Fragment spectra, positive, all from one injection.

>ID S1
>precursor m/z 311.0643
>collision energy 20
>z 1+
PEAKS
295.163,3;
269.054,7;
206.026,24 = C10H8NO2S+;
181.014,4;
180.009,100;
178.028,4;
162.021,7 = C5H8NO3S+;
152.015,19 = C7H6NOS+;
148.038,6 = C8H6NO2+;
144.040,3;
136.037,5 = C7H6NO2+;
130.048,8 = C5H8NO3+;
124.019,8;
120.043,4 = C7H6NO+;
97.009,4;
84.043,4;
62.059,3;
60.080,3;
60.044,6 = C2H6NO+;
56.048,7 = C3H6N+;
45.034,4 = C2H5O+;
44.049,4 = C2H6N+;
42.033,5 = C2H4N+
Assignment: Likely formula C13H14N2O5S ([M+H]+, ion C13H15N2O5S+). Confidence 0.94. tR 381 s.

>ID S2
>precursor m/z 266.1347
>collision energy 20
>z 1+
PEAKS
266.135,34 = C14H20NO4+ precursor;
250.078,4;
220.139,3;
208.063,6;
207.065,19 = C11H11O4+;
188.069,4;
178.083,5;
173.056,3;
161.044,3;
144.100,4 = C7H14NO2+;
134.094,4;
105.032,7 = C7H5O+;
87.042,4;
85.027,100 = C4H5O2+;
81.033,4;
61.084,8;
60.080,36 = C3H10N+;
58.036,8;
57.032,26 = C3H5O+;
53.038,25 = C4H5+;
53.001,3;
46.065,5 = C2H8N+;
45.040,4;
45.033,9 = C2H5O+;
44.049,4 = C2H6N+;
43.017,12 = C2H3O+;
42.033,4;
41.037,7 = C3H5+
Assignment: The ion is C14H20NO4+. Confidence 0.99. tR 383 s.

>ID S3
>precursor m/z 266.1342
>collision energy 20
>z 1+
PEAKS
266.134,15;
207.063,23 = C11H11O4+;
179.115,3;
178.084,4;
144.100,7 = C7H14NO2+;
134.095,3;
123.042,5 = C7H7O2+;
105.032,7 = C7H5O+;
85.028,100 = C4H5O2+;
84.079,5 = C5H10N+;
77.038,3;
60.080,18 = C3H10N+;
57.033,11 = C3H5O+;
53.038,8 = C4H5+
Assignment: The ion is C14H20NO4+. Confidence 0.99. tR 384 s.

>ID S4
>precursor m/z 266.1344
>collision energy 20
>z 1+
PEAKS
266.135,26 = C14H20NO4+ precursor;
208.066,3;
207.064,26 = C11H11O4+;
144.100,4 = C7H14NO2+;
123.041,6;
105.032,18 = C7H5O+;
85.027,100 = C4H5O2+;
60.080,23 = C3H10N+;
58.064,4 = C3H8N+;
57.033,4 = C3H5O+;
44.049,4
Assignment: The ion is C14H20NO4+. Confidence 0.99. tR 386 s.

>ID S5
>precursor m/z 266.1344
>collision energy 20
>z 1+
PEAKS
266.134,31 = C14H20NO4+ precursor;
207.062,32;
144.100,7 = C7H14NO2+;
123.042,4;
105.032,14 = C7H5O+;
86.031,4;
85.027,100 = C4H5O2+;
60.080,37 = C3H10N+
Assignment: The ion is C14H20NO4+. Confidence 0.99. tR 387 s.

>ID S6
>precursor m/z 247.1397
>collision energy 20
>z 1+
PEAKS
189.071,8;
188.068,52 = C11H10NO2+ (piece *C(Cc1c[nH]c2ccccc12)C(=O)O);
170.057,5 = C11H8NO+;
147.062,5;
146.058,45 = C9H8NO+;
144.077,10;
143.070,9;
142.061,4;
119.066,3;
118.063,28 = C8H8N+ (piece *c1c[nH]c2ccccc12);
117.055,9;
115.052,16 = C9H7+;
91.052,7 = C7H7+;
60.080,100 = C3H10N+ protonated trimethylamine;
44.049,7 = C2H6N+
Assignment: C14H19N2O2, seen as [M]+; assigned to Hypaphorine, C[N+](C)(C)C(Cc1c[nH]c2ccccc12)C(=O)O. Confidence 0.90. tR 387 s.
Ranked candidates for C14H19N2O2 [M]+: Hypaphorine, C[N+](C)(C)C(Cc1c[nH]c2ccccc12)C(=O)O (90%) | something else (10%)

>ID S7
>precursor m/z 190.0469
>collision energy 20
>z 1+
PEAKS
190.049,14 = C10H8NO3+ precursor;
163.054,13;
162.052,100 = C9H8NO2+;
148.066,5;
144.042,73 = C9H6NO+;
143.067,9;
135.042,4;
132.081,5;
116.058,6;
116.048,41 = C8H6N+;
115.040,5;
105.068,6;
90.038,3;
89.037,33 = C7H5+;
67.054,4;
65.037,5 = C5H5+;
63.023,8 = C5H3+;
58.995,4;
55.022,4;
51.021,4 = C4H3+;
43.016,5 = C2H3O+;
41.038,7
Assignment: The ion is C10H8NO3+. Confidence 0.92. tR 391 s.

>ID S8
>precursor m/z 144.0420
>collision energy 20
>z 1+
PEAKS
144.042,7 = C9H6NO+ precursor;
134.058,25;
129.075,14;
117.051,20;
117.022,6;
116.047,57 = C8H6N+;
115.051,14;
101.020,11;
89.037,90 = C7H5+;
66.041,10;
65.903,5;
64.023,13;
63.022,100 = C5H3+;
62.013,17;
61.007,12;
56.058,11;
53.038,12;
51.024,36 = C4H3+
Assignment: The ion is C9H6NO+. Confidence 1.00. tR 391 s.

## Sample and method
Organism: Homo sapiens
MS platform: Bruker TIMS tof MS
Material: urine
Extract: untreated raw urine
Sample: chromatography: Reversed phase; Bruker Intensity Solo 1.8 C18-2 (2.1 × 100 mm 1.8 μm 90 Å); factor: Metabolite peak Area; sample source: Urine
Title: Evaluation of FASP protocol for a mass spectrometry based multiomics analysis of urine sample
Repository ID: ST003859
